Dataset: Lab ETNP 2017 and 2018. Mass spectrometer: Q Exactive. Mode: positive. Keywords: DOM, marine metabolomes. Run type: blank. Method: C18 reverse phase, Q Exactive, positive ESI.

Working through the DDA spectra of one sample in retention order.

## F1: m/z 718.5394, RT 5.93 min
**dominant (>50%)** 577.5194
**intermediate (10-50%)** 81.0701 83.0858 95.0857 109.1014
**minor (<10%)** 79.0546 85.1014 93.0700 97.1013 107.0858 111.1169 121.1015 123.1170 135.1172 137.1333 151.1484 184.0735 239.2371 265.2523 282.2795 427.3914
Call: [M+H]+ of PE 34:1, C39H76NO8P (rule-based lipid annotation).
Assigned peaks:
577.5194 C37H69O4+
135.1172 C10H15+
123.1170 C9H15+
121.1015 C9H13+
111.1169 C8H15+
109.1014 C8H13+
97.1013 C7H13+
95.0857 C7H11+
85.1014 C6H13+
83.0858 C6H11+
81.0701 C6H9+

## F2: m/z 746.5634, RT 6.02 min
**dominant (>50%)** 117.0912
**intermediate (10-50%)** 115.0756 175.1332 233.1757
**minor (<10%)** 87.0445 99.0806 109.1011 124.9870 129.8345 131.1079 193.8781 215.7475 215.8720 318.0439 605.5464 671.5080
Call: Ion C37H80NO13+, likely [M+NH4]+ of C37H76O13; structure open. Confidence 0.94.
Assigned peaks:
233.1757 C12H25O4+
175.1332 C9H19O3+
131.1079 C7H15O2+
117.0912 C6H13O2+
115.0756 C6H11O2+
109.1011 C8H13+
99.0806 C6H11O+
87.0445 C4H7O2+
Candidates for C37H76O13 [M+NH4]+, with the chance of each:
COC(C)COC(C)COC(C)COC(C)COC(C)COC(C)COC(C)COC(C)COC(C)COC(C)COC(C)COC(C)CO: 0.20
COCC(C)OCC(C)OCC(C)OCC(C)OCC(C)OCC(C)OCC(C)OCC(C)OCC(C)OCC(C)OCC(C)OCC(C)O (in silico): 0.06
COC(C)COC(C)COC(C)COC(C)COC(C)COC(C)COC(C)COC(C)COC(C)COC(C)COC(C)COOC(C)C: 0.03
not listed: 0.71

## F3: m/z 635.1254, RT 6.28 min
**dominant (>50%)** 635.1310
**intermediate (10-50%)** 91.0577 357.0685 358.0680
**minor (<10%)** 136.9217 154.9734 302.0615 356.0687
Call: No confident match or formula.

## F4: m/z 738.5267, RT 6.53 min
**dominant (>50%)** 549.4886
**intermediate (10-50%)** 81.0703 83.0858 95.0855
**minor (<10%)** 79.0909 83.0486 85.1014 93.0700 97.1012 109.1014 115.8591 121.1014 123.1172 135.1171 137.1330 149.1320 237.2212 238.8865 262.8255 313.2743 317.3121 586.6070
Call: PG 32:1, C38H73O10P, [M+NH4]+; phosphatidylglycerol (or its isomer BMP) by its class-specific fragments. Only the total of carbons and double bonds is known.
Assigned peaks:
549.4886 C35H65O4+
313.2743 C19H37O3+
237.2212 C16H29O+
135.1171 C10H15+
123.1172 C9H15+
121.1014 C9H13+
109.1014 C8H13+
97.1012 C7H13+
95.0855 C7H11+
93.0700 C7H9+
85.1014 C6H13+
83.0858 C6H11+
81.0703 C6H9+
